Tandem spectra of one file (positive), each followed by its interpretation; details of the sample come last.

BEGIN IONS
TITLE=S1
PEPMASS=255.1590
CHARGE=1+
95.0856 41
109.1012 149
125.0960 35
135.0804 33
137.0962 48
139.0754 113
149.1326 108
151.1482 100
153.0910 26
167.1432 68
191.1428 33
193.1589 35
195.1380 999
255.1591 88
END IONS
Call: Ion formula C14H23O4+; adduct and structure open. Confidence 0.99. Retention 251 s.
Annotated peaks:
- m/z 95.0856 C7H11+ (C7H12O4 lost)
- m/z 109.1012 C8H13+ (C6H10O4 lost)
- m/z 137.0962 C9H13O+ (C5H10O3 lost)
- m/z 139.0754 C8H11O2+ (C6H12O2 lost)
- m/z 149.1326 C11H17+ (C3H6O4 lost)
- m/z 151.1482 C11H19+ (C3H4O4 lost)
- m/z 167.1432 C11H19O+ (C3H4O3 lost)
- m/z 195.1380 C12H19O2+ (C2H4O2 lost)
- m/z 255.1591 precursor

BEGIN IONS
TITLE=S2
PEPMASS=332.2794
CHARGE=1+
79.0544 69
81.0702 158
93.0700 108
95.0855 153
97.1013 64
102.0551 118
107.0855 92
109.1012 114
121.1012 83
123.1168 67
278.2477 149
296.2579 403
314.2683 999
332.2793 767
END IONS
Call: C18H38NO4+; most likely C18H37NO4 as [M+H]+. No structure assigned. Confidence 0.87. Retention 256 s.
Annotated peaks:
- m/z 79.0544 C6H7+
- m/z 81.0702 C6H9+
- m/z 93.0700 C7H9+
- m/z 95.0855 C7H11+
- m/z 97.1013 C7H13+
- m/z 102.0551 C4H8NO2+
- m/z 107.0855 C8H11+
- m/z 109.1012 C8H13+
- m/z 121.1012 C9H13+
- m/z 123.1168 C9H15+
- m/z 278.2477 C18H32NO+ (3 H2O lost)
- m/z 296.2579 C18H34NO2+ (2 H2O lost)
- m/z 314.2683 C18H36NO3+ (H2O lost)
- m/z 332.2793 precursor

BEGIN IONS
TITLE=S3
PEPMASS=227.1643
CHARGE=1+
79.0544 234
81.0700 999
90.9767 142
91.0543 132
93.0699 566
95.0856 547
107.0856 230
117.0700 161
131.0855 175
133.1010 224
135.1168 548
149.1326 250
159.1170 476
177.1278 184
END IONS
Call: Ion formula C13H23O3+; adduct and structure open. Confidence 1.00. Retention 259 s.
Annotated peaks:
- m/z 79.0544 C6H7+ (C7H16O3 lost)
- m/z 81.0700 C6H9+ (C7H14O3 lost)
- m/z 91.0543 C7H7+ (C6H16O3 lost)
- m/z 93.0699 C7H9+ (C6H14O3 lost)
- m/z 95.0856 C7H11+ (C6H12O3 lost)
- m/z 107.0856 C8H11+ (C5H12O3 lost)
- m/z 117.0700 C9H9+ (C4H14O3 lost)
- m/z 131.0855 C10H11+ (C3H12O3 lost)
- m/z 133.1010 C10H13+ (C3H10O3 lost)
- m/z 135.1168 C10H15+ (C3H8O3 lost)
- m/z 149.1326 C11H17+ (C2H6O3 lost)
- m/z 159.1170 C12H15+ (CH8O3 lost)
- m/z 177.1278 C12H17O+ (CH6O2 lost)

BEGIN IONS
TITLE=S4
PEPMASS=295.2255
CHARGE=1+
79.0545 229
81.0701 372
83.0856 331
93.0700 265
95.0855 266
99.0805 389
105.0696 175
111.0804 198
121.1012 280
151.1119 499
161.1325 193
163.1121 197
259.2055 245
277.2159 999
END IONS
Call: Ion formula C18H31O3+; adduct and structure open. Confidence 1.00. Retention 262 s.
Annotated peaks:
- m/z 79.0545 C6H7+
- m/z 81.0701 C6H9+
- m/z 83.0856 C6H11+
- m/z 93.0700 C7H9+
- m/z 95.0855 C7H11+
- m/z 99.0805 C6H11O+ (C12H20O2 lost)
- m/z 105.0696 C8H9+ (C10H22O3 lost)
- m/z 111.0804 C7H11O+ (C11H20O2 lost)
- m/z 121.1012 C9H13+ (C9H18O3 lost)
- m/z 151.1119 C10H15O+ (C8H16O2 lost)
- m/z 161.1325 C12H17+ (C6H14O3 lost)
- m/z 163.1121 C11H15O+ (C7H16O2 lost)
- m/z 259.2055 C18H27O+ (2 H2O lost)
- m/z 277.2159 C18H29O2+ (H2O lost)

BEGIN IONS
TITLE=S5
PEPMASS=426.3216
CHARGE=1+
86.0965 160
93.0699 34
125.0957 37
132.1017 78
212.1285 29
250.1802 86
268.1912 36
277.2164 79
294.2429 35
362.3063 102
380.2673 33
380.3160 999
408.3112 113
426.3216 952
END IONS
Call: Ion formula C24H44NO5+; adduct and structure open. Confidence 0.99. Retention 264 s.
Annotated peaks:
- m/z 86.0965 C5H12N+
- m/z 132.1017 C6H14NO2+
- m/z 250.1802 C15H24NO2+ (C9H20O3 lost)
- m/z 277.2164 C18H29O2+ (C6H15NO3 lost)
- m/z 362.3063 C23H40NO2+ (CH2O2 + H2O lost)
- m/z 380.3160 C23H42NO3+ (CH2O2 lost)
- m/z 408.3112 C24H42NO4+ (H2O lost)
- m/z 426.3216 precursor

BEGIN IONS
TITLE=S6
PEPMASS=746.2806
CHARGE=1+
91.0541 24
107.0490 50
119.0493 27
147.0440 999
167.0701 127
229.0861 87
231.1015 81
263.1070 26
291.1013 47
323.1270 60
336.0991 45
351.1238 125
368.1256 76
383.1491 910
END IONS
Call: C40H44NO13+; most likely C40H40O13 as [M+NH4]+. No structure assigned. Confidence 0.99. Retention 266 s.
Annotated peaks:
- m/z 107.0490 C7H7O+
- m/z 147.0440 C9H7O2+
- m/z 167.0701 C9H11O3+
- m/z 229.0861 C14H13O3+
- m/z 231.1015 C14H15O3+
- m/z 291.1013 C19H15O3+
- m/z 323.1270 C20H19O4+
- m/z 351.1238 C21H19O5+
- m/z 383.1491 C22H23O6+
Structure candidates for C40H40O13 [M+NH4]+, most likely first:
- COc1cc(C2OC(c3cc(OC)c(O)c(OC)c3)C(COC(=O)C=Cc3ccc(O)cc3)C2COC(=O)C=Cc2ccc(O)cc2)cc(OC)c1O: 0.30
- COc1cc(C2OC(c3cc(OC)c(O)c(OC)c3)C(COC(=O)C=Cc3ccc(O)cc3)C2COC(=O)C=Cc2ccc(O)cc2)cc(CO)c1O: 0.07
- something else: 0.63

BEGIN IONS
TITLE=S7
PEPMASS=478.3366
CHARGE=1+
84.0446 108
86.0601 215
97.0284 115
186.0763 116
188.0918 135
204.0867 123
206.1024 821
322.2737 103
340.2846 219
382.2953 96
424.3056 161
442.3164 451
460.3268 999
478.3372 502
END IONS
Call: Ion formula C24H48NO8+; adduct and structure open. Confidence 0.96. Retention 270 s.
Annotated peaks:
- m/z 84.0446 C4H6NO+
- m/z 86.0601 C4H8NO+
- m/z 97.0284 C5H5O2+
- m/z 186.0763 C8H12NO4+
- m/z 188.0918 C8H14NO4+
- m/z 204.0867 C8H14NO5+
- m/z 206.1024 C8H16NO5+
- m/z 340.2846 C20H38NO3+ (C4H10O5 lost)
- m/z 382.2953 C22H40NO4+ (C2H8O4 lost)
- m/z 424.3056 C24H42NO5+ (3 H2O lost)
- m/z 442.3164 C24H44NO6+ (2 H2O lost)
- m/z 460.3268 C24H46NO7+ (H2O lost)
- m/z 478.3372 precursor

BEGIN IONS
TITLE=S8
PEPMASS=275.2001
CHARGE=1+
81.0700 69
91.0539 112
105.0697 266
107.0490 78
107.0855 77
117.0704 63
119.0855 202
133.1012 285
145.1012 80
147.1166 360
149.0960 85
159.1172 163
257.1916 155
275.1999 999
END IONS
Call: Ion formula C18H27O2+; adduct and structure open. Class: Fatty Acyls. Confidence 1.00. Retention 274 s.
Annotated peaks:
- m/z 81.0700 C6H9+ (C12H18O2 lost)
- m/z 91.0539 C7H7+ (C11H20O2 lost)
- m/z 105.0697 C8H9+ (C10H18O2 lost)
- m/z 107.0490 C7H7O+ (C11H20O lost)
- m/z 107.0855 C8H11+ (C10H16O2 lost)
- m/z 117.0704 C9H9+ (C9H18O2 lost)
- m/z 119.0855 C9H11+ (C9H16O2 lost)
- m/z 133.1012 C10H13+ (C8H14O2 lost)
- m/z 145.1012 C11H13+ (C7H14O2 lost)
- m/z 147.1166 C11H15+ (C7H12O2 lost)
- m/z 149.0960 C10H13O+ (C8H14O lost)
- m/z 159.1172 C12H15+ (C6H12O2 lost)
- m/z 275.1999 precursor

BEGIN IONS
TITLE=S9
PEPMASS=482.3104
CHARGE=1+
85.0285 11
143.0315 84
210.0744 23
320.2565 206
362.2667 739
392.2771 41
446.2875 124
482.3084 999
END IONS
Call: Ion formula C24H45NNaO7+; adduct and structure open. This ion alone may not settle the call. Confidence 0.91. Retention 280 s.
Annotated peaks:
- m/z 143.0315 C4H8NaO4+
- m/z 320.2565 C18H35NNaO2+ (C6H10O5 lost)
- m/z 362.2667 C20H37NNaO3+ (C4H8O4 lost)
- m/z 392.2771 C21H39NNaO4+ (C3H6O3 lost)
- m/z 482.3084 precursor

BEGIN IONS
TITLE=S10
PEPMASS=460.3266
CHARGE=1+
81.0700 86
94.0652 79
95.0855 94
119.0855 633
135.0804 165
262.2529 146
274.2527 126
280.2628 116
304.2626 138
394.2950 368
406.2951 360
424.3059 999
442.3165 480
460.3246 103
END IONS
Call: Ion formula C24H46NO7+; adduct and structure open. Confidence 0.96. Retention 281 s.
Annotated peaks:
- m/z 81.0700 C6H9+
- m/z 94.0652 C6H8N+
- m/z 95.0855 C7H11+
- m/z 119.0855 C9H11+
- m/z 135.0804 C9H11O+
- m/z 262.2529 C18H32N+ (C6H14O7 lost)
- m/z 280.2628 C18H34NO+ (C6H12O6 lost)
- m/z 394.2950 C23H40NO4+ (CH6O3 lost)
- m/z 406.2951 C24H40NO4+ (3 H2O lost)
- m/z 424.3059 C24H42NO5+ (2 H2O lost)
- m/z 442.3165 C24H44NO6+ (H2O lost)
- m/z 460.3246 precursor

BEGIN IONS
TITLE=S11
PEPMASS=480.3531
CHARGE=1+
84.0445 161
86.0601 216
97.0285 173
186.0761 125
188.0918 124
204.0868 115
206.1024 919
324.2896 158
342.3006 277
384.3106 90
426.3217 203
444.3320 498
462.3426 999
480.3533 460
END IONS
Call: Ion formula C24H50NO8+; adduct and structure open. Confidence 0.98. Retention 286 s.
Annotated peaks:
- m/z 84.0445 C4H6NO+
- m/z 86.0601 C4H8NO+
- m/z 97.0285 C5H5O2+
- m/z 186.0761 C8H12NO4+
- m/z 188.0918 C8H14NO4+
- m/z 204.0868 C8H14NO5+
- m/z 206.1024 C8H16NO5+
- m/z 342.3006 C20H40NO3+ (C4H10O5 lost)
- m/z 384.3106 C22H42NO4+ (C2H8O4 lost)
- m/z 426.3217 C24H44NO5+ (3 H2O lost)
- m/z 444.3320 C24H46NO6+ (2 H2O lost)
- m/z 462.3426 C24H48NO7+ (H2O lost)
- m/z 480.3533 precursor

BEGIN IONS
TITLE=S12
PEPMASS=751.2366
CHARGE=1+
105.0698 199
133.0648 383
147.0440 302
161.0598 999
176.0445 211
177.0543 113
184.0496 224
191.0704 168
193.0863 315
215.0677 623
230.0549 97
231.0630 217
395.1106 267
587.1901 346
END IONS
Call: C40H40NaO13+; most likely C40H40O13 as [M+Na]+. No structure assigned. Confidence 0.93. Retention 288 s.
Annotated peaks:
- m/z 105.0698 C8H9+
- m/z 133.0648 C9H9O+
- m/z 147.0440 C9H7O2+
- m/z 161.0598 C10H9O2+
- m/z 176.0445 C8H9NaO3+•
- m/z 177.0543 C10H9O3+
- m/z 184.0496 C10H9NaO2+•
- m/z 191.0704 C11H11O3+
- m/z 193.0863 C11H13O3+
- m/z 215.0677 C11H12NaO3+
- m/z 231.0630 C11H12NaO4+

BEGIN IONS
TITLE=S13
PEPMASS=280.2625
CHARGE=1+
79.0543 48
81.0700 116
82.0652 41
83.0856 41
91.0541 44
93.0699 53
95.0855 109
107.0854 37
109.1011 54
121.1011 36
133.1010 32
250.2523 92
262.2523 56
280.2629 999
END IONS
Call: Ion formula C18H34NO+; adduct and structure open. Confidence 0.98. Retention 290 s.
Annotated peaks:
- m/z 79.0543 C6H7+
- m/z 81.0700 C6H9+ (C12H25NO lost)
- m/z 82.0652 C5H8N+ (C13H26O lost)
- m/z 83.0856 C6H11+ (C12H23NO lost)
- m/z 91.0541 C7H7+ (C11H27NO lost)
- m/z 93.0699 C7H9+ (C11H25NO lost)
- m/z 95.0855 C7H11+ (C11H23NO lost)
- m/z 107.0854 C8H11+ (C10H23NO lost)
- m/z 109.1011 C8H13+ (C10H21NO lost)
- m/z 121.1011 C9H13+ (C9H21NO lost)
- m/z 133.1010 C10H13+ (C8H21NO lost)
- m/z 250.2523 C17H32N+ (CH2O lost)
- m/z 262.2523 C18H32N+ (H2O lost)
- m/z 280.2629 precursor

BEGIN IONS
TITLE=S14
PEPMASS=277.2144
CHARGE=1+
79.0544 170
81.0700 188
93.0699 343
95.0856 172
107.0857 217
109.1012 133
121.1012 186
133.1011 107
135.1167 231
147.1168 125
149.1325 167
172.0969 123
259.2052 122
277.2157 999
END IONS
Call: Ion formula C18H29O2+; adduct and structure open. Confidence 1.00. Retention 293 s.
Annotated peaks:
- m/z 79.0544 C6H7+ (C12H22O2 lost)
- m/z 81.0700 C6H9+ (C12H20O2 lost)
- m/z 93.0699 C7H9+ (C11H20O2 lost)
- m/z 95.0856 C7H11+ (C11H18O2 lost)
- m/z 107.0857 C8H11+ (C10H18O2 lost)
- m/z 109.1012 C8H13+ (C10H16O2 lost)
- m/z 121.1012 C9H13+ (C9H16O2 lost)
- m/z 133.1011 C10H13+ (C8H16O2 lost)
- m/z 135.1167 C10H15+ (C8H14O2 lost)
- m/z 147.1168 C11H15+ (C7H14O2 lost)
- m/z 149.1325 C11H17+ (C7H12O2 lost)
- m/z 259.2052 C18H27O+ (H2O lost)
- m/z 277.2157 precursor

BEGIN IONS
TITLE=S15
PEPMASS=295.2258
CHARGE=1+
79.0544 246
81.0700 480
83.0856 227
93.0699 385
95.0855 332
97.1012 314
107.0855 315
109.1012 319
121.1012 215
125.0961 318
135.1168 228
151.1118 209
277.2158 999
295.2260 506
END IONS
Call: Ion formula C18H31O3+; adduct and structure open. Confidence 1.00. Retention 294 s.
Annotated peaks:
- m/z 79.0544 C6H7+
- m/z 81.0700 C6H9+
- m/z 83.0856 C6H11+
- m/z 93.0699 C7H9+
- m/z 95.0855 C7H11+
- m/z 97.1012 C7H13+ (C11H18O3 lost)
- m/z 107.0855 C8H11+ (C10H20O3 lost)
- m/z 109.1012 C8H13+ (C10H18O3 lost)
- m/z 121.1012 C9H13+ (C9H18O3 lost)
- m/z 125.0961 C8H13O+ (C10H18O2 lost)
- m/z 135.1168 C10H15+ (C8H16O3 lost)
- m/z 151.1118 C10H15O+ (C8H16O2 lost)
- m/z 277.2158 C18H29O2+ (H2O lost)
- m/z 295.2260 precursor

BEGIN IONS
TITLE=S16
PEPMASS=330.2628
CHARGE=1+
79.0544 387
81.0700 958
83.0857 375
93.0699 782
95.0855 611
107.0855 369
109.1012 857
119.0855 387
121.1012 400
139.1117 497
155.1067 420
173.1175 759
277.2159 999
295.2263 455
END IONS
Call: C18H36NO4+; most likely C18H32O4 as [M+NH4]+. No structure assigned. Confidence 0.96. Retention 294 s.
Annotated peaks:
- m/z 79.0544 C6H7+
- m/z 81.0700 C6H9+
- m/z 83.0857 C6H11+
- m/z 93.0699 C7H9+
- m/z 95.0855 C7H11+
- m/z 107.0855 C8H11+
- m/z 109.1012 C8H13+
- m/z 119.0855 C9H11+
- m/z 121.1012 C9H13+
- m/z 139.1117 C9H15O+ (C9H21NO3 lost)
- m/z 155.1067 C9H15O2+ (C9H21NO2 lost)
- m/z 173.1175 C9H17O3+ (C9H19NO lost)
- m/z 277.2159 C18H29O2+ (2 H2O + NH3 lost)
- m/z 295.2263 C18H31O3+ (H2O + NH3 lost)

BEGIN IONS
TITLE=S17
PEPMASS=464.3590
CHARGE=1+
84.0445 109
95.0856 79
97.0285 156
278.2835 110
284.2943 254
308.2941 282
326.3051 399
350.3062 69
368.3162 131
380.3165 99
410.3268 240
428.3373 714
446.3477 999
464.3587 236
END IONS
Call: C24H50NO7+; most likely C24H49NO7 as [M+H]+. No structure assigned. Confidence 0.99. Retention 296 s.
Annotated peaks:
- m/z 84.0445 C4H6NO+
- m/z 95.0856 C7H11+
- m/z 97.0285 C5H5O2+
- m/z 284.2943 C18H38NO+ (C6H12O6 lost)
- m/z 326.3051 C20H40NO2+ (C4H10O5 lost)
- m/z 350.3062 C22H40NO2+ (C2H10O5 lost)
- m/z 368.3162 C22H42NO3+ (C2H8O4 lost)
- m/z 380.3165 C23H42NO3+ (CH8O4 lost)
- m/z 410.3268 C24H44NO4+ (3 H2O lost)
- m/z 428.3373 C24H46NO5+ (2 H2O lost)
- m/z 446.3477 C24H48NO6+ (H2O lost)
- m/z 464.3587 precursor

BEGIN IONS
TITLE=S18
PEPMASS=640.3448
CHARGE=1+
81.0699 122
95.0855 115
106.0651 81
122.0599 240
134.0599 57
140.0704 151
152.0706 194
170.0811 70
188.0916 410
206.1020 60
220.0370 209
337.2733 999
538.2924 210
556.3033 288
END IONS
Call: C29H55NO12P+; most likely C29H54NO12P as [M+H]+. No structure assigned. Confidence 0.93. Retention 297 s.
Annotated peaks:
- m/z 81.0699 C6H9+
- m/z 95.0855 C7H11+
- m/z 106.0651 C7H8N+
- m/z 122.0599 C7H8NO+
- m/z 134.0599 C8H8NO+
- m/z 140.0704 C7H10NO2+
- m/z 152.0706 C8H10NO2+
- m/z 170.0811 C8H12NO3+
- m/z 188.0916 C8H14NO4+
- m/z 206.1020 C8H16NO5+
- m/z 220.0370 C7H11NO5P+
- m/z 337.2733 C21H37O3+
- m/z 538.2924 C28H45NO7P+ (CH10O5 lost)
- m/z 556.3033 C28H47NO8P+ (CH8O4 lost)
Structure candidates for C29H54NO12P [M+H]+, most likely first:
- CCCCCC=CCC=CCCCCCCCC(=O)OCC(O)COP(=O)(O)OCCNCC1(O)OCC(O)C(O)C1O: 0.39
- CCCCCC=CCC=CCCCCCCCC(=O)OC(CO)COP(=O)(O)OCCNCC1(O)OCC(O)C(O)C1O: 0.27
- Hexosyl LPE 18:2, CCCCCC=CCC=CCCCCCCCC(=O)OC(CO)COP(=O)(O)OCCNC1OC(CO)C(O)C(O)C1O: 0.06
- something else: 0.28

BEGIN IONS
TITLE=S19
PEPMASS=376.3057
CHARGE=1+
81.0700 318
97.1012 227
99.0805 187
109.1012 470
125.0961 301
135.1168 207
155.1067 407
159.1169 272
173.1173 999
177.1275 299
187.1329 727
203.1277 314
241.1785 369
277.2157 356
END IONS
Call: C20H42NO5+; most likely C20H38O5 as [M+NH4]+. No structure assigned. Class: Fatty Acyls. Confidence 0.96. Retention 299 s.
Annotated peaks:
- m/z 81.0700 C6H9+
- m/z 97.1012 C7H13+
- m/z 99.0805 C6H11O+
- m/z 109.1012 C8H13+
- m/z 125.0961 C8H13O+
- m/z 135.1168 C10H15+
- m/z 155.1067 C9H15O2+
- m/z 159.1169 C12H15+
- m/z 173.1173 C9H17O3+
- m/z 177.1275 C12H17O+ (C8H25NO4 lost)
- m/z 187.1329 C10H19O3+ (C10H23NO2 lost)
- m/z 203.1277 C10H19O4+ (C10H23NO lost)
- m/z 277.2157 C18H29O2+ (C2H13NO3 lost)

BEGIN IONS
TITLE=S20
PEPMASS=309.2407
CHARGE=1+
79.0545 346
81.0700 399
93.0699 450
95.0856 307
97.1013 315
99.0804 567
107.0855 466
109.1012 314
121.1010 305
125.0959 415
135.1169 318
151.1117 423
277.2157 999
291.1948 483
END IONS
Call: Ion formula C19H33O3+; adduct and structure open. Confidence 1.00. Retention 299 s.
Annotated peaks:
- m/z 79.0545 C6H7+
- m/z 81.0700 C6H9+
- m/z 93.0699 C7H9+
- m/z 95.0856 C7H11+
- m/z 97.1013 C7H13+
- m/z 99.0804 C6H11O+
- m/z 107.0855 C8H11+
- m/z 109.1012 C8H13+
- m/z 121.1010 C9H13+ (C10H20O3 lost)
- m/z 125.0959 C8H13O+ (C11H20O2 lost)
- m/z 135.1169 C10H15+ (C9H18O3 lost)
- m/z 151.1117 C10H15O+ (C9H18O2 lost)
- m/z 277.2157 C18H29O2+ (CH4O lost)

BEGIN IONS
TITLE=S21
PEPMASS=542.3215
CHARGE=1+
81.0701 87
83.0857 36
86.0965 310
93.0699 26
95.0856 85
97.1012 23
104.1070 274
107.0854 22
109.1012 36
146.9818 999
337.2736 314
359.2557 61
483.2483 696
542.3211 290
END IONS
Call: C26H50NNaO7P+; most likely C26H50NO7P as [M+Na]+. No structure assigned. Class: Glycerophospholipids. Confidence 0.98. Retention 302 s.
Annotated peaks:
- m/z 81.0701 C6H9+
- m/z 86.0965 C5H12N+
- m/z 95.0856 C7H11+
- m/z 104.1070 C5H14NO+
- m/z 146.9818 C2H5NaO4P+
- m/z 337.2736 C21H37O3+
- m/z 359.2557 C21H36NaO3+ (C5H14NO4P lost)
- m/z 483.2483 C23H41NaO7P+ (C3H9N lost)
- m/z 542.3211 precursor

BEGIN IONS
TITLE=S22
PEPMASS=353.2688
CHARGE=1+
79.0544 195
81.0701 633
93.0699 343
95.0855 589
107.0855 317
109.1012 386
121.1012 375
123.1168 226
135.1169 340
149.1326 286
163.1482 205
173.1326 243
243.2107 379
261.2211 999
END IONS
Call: Ion formula C21H37O4+; adduct and structure open. Class: Fatty Acyls. Confidence 1.00. Retention 302 s.
Annotated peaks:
- m/z 79.0544 C6H7+
- m/z 81.0701 C6H9+
- m/z 93.0699 C7H9+
- m/z 95.0855 C7H11+
- m/z 107.0855 C8H11+
- m/z 109.1012 C8H13+
- m/z 121.1012 C9H13+
- m/z 123.1168 C9H15+
- m/z 135.1169 C10H15+
- m/z 149.1326 C11H17+
- m/z 163.1482 C12H19+ (C9H18O4 lost)
- m/z 173.1326 C13H17+ (C8H20O4 lost)
- m/z 243.2107 C18H27+ (C3H10O4 lost)
- m/z 261.2211 C18H29O+ (C3H8O3 lost)

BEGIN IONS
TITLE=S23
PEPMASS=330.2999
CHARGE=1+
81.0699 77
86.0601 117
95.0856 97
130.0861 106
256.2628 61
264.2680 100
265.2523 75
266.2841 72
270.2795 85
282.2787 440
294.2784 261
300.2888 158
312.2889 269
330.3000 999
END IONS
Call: Ion formula C19H40NO3+; adduct and structure open. Confidence 0.99. Retention 305 s.
Annotated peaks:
- m/z 81.0699 C6H9+
- m/z 86.0601 C4H8NO+
- m/z 95.0856 C7H11+
- m/z 130.0861 C6H12NO2+
- m/z 256.2628 C16H34NO+ (C3H6O2 lost)
- m/z 264.2680 C18H34N+ (CH6O3 lost)
- m/z 265.2523 C18H33O+ (CH7NO2 lost)
- m/z 266.2841 C18H36N+ (CH2O2 + H2O lost)
- m/z 270.2795 C17H36NO+ (C2H4O2 lost)
- m/z 282.2787 C18H36NO+ (CH4O2 lost)
- m/z 294.2784 C19H36NO+ (2 H2O lost)
- m/z 300.2888 C18H38NO2+ (CH2O lost)
- m/z 312.2889 C19H38NO2+ (H2O lost)
- m/z 330.3000 precursor

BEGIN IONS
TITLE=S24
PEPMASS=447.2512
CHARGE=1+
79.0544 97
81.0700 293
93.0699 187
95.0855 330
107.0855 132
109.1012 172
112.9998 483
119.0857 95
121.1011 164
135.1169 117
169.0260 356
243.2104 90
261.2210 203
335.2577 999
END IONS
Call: C22H40O7P+; most likely C22H39O7P as [M+H]+. No structure assigned. Confidence 0.98. Retention 307 s.
Annotated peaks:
- m/z 79.0544 C6H7+
- m/z 81.0700 C6H9+
- m/z 93.0699 C7H9+
- m/z 95.0855 C7H11+
- m/z 107.0855 C8H11+
- m/z 109.1012 C8H13+
- m/z 112.9998 CH6O4P+
- m/z 119.0857 C9H11+
- m/z 121.1011 C9H13+
- m/z 135.1169 C10H15+
- m/z 169.0260 C4H10O5P+
- m/z 243.2104 C18H27+
- m/z 261.2210 C18H29O+ (C4H11O6P lost)
- m/z 335.2577 C21H35O3+ (CH5O4P lost)
Structure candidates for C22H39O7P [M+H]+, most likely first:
- CCC=CCC=CCC=CCCCCCCCC(=O)OCC(O)COP(=O)(O)OC (in silico): 0.11
- CCC=CCC=CCC=CCCCCCCCC(=O)OC(CO)COP(=O)(O)OC (in silico): 0.04
- something else: 0.85

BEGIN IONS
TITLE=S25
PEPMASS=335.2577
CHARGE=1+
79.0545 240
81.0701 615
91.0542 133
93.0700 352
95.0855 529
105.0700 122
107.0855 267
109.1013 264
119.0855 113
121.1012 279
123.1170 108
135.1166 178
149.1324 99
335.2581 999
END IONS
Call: Ion formula C21H35O3+; adduct and structure open. Confidence 1.00. Retention 308 s.
Annotated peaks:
- m/z 79.0545 C6H7+
- m/z 81.0701 C6H9+
- m/z 91.0542 C7H7+
- m/z 93.0700 C7H9+
- m/z 95.0855 C7H11+
- m/z 105.0700 C8H9+
- m/z 107.0855 C8H11+
- m/z 109.1013 C8H13+
- m/z 119.0855 C9H11+
- m/z 121.1012 C9H13+
- m/z 123.1170 C9H15+
- m/z 135.1166 C10H15+
- m/z 149.1324 C11H17+ (C10H18O3 lost)
- m/z 335.2581 precursor

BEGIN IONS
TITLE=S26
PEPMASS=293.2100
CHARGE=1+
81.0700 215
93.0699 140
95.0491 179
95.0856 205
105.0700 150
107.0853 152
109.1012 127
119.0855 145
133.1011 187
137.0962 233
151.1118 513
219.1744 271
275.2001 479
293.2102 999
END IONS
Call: Ion formula C18H29O3+; adduct and structure open. Confidence 0.99. Retention 308 s.
Annotated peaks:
- m/z 81.0700 C6H9+
- m/z 93.0699 C7H9+
- m/z 95.0491 C6H7O+ (C12H22O2 lost)
- m/z 95.0856 C7H11+ (C11H18O3 lost)
- m/z 105.0700 C8H9+ (C10H20O3 lost)
- m/z 107.0853 C8H11+ (C10H18O3 lost)
- m/z 109.1012 C8H13+ (C10H16O3 lost)
- m/z 119.0855 C9H11+ (C9H18O3 lost)
- m/z 133.1011 C10H13+ (C8H16O3 lost)
- m/z 137.0962 C9H13O+ (C9H16O2 lost)
- m/z 151.1118 C10H15O+ (C8H14O2 lost)
- m/z 219.1744 C15H23O+ (C3H6O2 lost)
- m/z 275.2001 C18H27O2+ (H2O lost)
- m/z 293.2102 precursor

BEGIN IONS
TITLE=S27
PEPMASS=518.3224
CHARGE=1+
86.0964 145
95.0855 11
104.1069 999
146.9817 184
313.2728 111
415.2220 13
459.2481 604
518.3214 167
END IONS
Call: LPC 16:0, C24H50NO7P, [M+Na]+ (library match). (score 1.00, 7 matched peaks). Retention 308 s.
Annotated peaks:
- m/z 86.0964 C5H12N+
- m/z 95.0855 C7H11+
- m/z 104.1069 C5H14NO+
- m/z 146.9817 C2H5NaO4P+
- m/z 313.2728 C19H37O3+
- m/z 415.2220 C19H37NaO6P+ (C5H13NO lost)
- m/z 459.2481 C21H41NaO7P+ (C3H9N lost)
- m/z 518.3214 precursor

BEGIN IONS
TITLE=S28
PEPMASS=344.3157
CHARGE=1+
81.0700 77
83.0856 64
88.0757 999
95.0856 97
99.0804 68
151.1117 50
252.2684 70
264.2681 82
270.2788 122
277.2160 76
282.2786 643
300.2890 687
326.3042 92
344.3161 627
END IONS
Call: Ion formula C20H42NO3+; adduct and structure open. Confidence 0.99. Retention 309 s.
Annotated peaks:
- m/z 81.0700 C6H9+
- m/z 83.0856 C6H11+
- m/z 88.0757 C4H10NO+
- m/z 95.0856 C7H11+
- m/z 99.0804 C6H11O+
- m/z 151.1117 C10H15O+ (C10H27NO2 lost)
- m/z 252.2684 C17H34N+ (C3H8O3 lost)
- m/z 264.2681 C18H34N+ (C2H8O3 lost)
- m/z 270.2788 C17H36NO+ (C3H6O2 lost)
- m/z 282.2786 C18H36NO+ (C2H6O2 lost)
- m/z 300.2890 C18H38NO2+ (C2H4O lost)
- m/z 326.3042 C20H40NO2+ (H2O lost)
- m/z 344.3161 precursor

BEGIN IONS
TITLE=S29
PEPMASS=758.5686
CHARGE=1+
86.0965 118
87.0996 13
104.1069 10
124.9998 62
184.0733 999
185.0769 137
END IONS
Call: Fragments are those of a phosphatidylcholine. Mass fits PC 34:2, C42H80NO8P, as [M+H]+. Retention 309 s.
Annotated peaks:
- m/z 86.0965 C5H12N+
- m/z 124.9998 C2H6O4P+
- m/z 184.0733 C5H15NO4P+

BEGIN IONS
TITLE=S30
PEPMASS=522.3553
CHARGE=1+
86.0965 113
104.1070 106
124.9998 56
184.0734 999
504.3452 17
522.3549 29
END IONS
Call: Fragments are those of a lysophosphatidylcholine. Mass fits LPC 18:1, C26H52NO7P, as [M+H]+. Retention 311 s.
Annotated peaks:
- m/z 86.0965 C5H12N+
- m/z 104.1070 C5H14NO+
- m/z 124.9998 C2H6O4P+
- m/z 184.0734 C5H15NO4P+
- m/z 522.3549 precursor

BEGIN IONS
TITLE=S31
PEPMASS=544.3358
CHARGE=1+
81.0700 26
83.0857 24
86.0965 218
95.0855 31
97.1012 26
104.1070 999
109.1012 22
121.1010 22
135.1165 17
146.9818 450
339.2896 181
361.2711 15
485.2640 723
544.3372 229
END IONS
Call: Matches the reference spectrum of LPC 18:1: C26H52NO7P, ion [M+Na]+. The chain is known only by its carbons and double bonds. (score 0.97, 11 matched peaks). Retention 312 s.
Annotated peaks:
- m/z 81.0700 C6H9+
- m/z 83.0857 C6H11+
- m/z 86.0965 C5H12N+
- m/z 95.0855 C7H11+
- m/z 97.1012 C7H13+
- m/z 104.1070 C5H14NO+
- m/z 109.1012 C8H13+
- m/z 135.1165 C10H15+
- m/z 146.9818 C2H5NaO4P+
- m/z 339.2896 C21H39O3+
- m/z 485.2640 C23H43NaO7P+ (C3H9N lost)
- m/z 544.3372 precursor

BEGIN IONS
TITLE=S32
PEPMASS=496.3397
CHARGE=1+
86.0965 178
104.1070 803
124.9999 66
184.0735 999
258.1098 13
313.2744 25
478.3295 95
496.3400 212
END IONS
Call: Lipid: LPC 16:0 (C24H50NO7P, [M+H]+). Retention 312 s.
Annotated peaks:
- m/z 86.0965 C5H12N+
- m/z 104.1070 C5H14NO+
- m/z 124.9999 C2H6O4P+
- m/z 184.0735 C5H15NO4P+
- m/z 478.3295 C24H49NO6P+ (H2O lost)
- m/z 496.3400 precursor

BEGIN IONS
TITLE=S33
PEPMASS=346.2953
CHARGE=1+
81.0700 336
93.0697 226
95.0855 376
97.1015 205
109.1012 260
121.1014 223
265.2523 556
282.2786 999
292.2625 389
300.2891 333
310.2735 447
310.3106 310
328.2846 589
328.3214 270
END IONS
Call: C19H40NO4+; most likely C19H39NO4 as [M+H]+. No structure assigned. Confidence 0.92. Retention 314 s.
Annotated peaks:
- m/z 81.0700 C6H9+
- m/z 93.0697 C7H9+
- m/z 95.0855 C7H11+
- m/z 97.1015 C7H13+
- m/z 109.1012 C8H13+
- m/z 121.1014 C9H13+
- m/z 265.2523 C18H33O+ (CH7NO3 lost)
- m/z 282.2786 C18H36NO+ (CH2O2 + H2O lost)
- m/z 292.2625 C19H34NO+ (3 H2O lost)
- m/z 300.2891 C18H38NO2+ (CH2O2 lost)
- m/z 310.2735 C19H36NO2+ (2 H2O lost)
- m/z 328.2846 C19H38NO3+ (H2O lost)
Structure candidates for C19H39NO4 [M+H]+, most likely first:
- N-[(2S,3S,4R)-1,3,4-trihydroxyoctadecan-2-yl]formamide, CCCCCCCCCCCCCCC(O)C(O)C(CO)NC=O: 0.51
- something else: 0.49

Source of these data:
Organism: Zea mays, Bacillus subtilis
Instrument: Q-Exactive
Study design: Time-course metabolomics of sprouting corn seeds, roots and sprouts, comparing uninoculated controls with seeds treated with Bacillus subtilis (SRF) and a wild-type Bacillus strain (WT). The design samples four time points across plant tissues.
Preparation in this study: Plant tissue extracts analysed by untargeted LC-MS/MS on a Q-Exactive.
Time: time point T3
Material: seed
Title: Corn Time Laps II
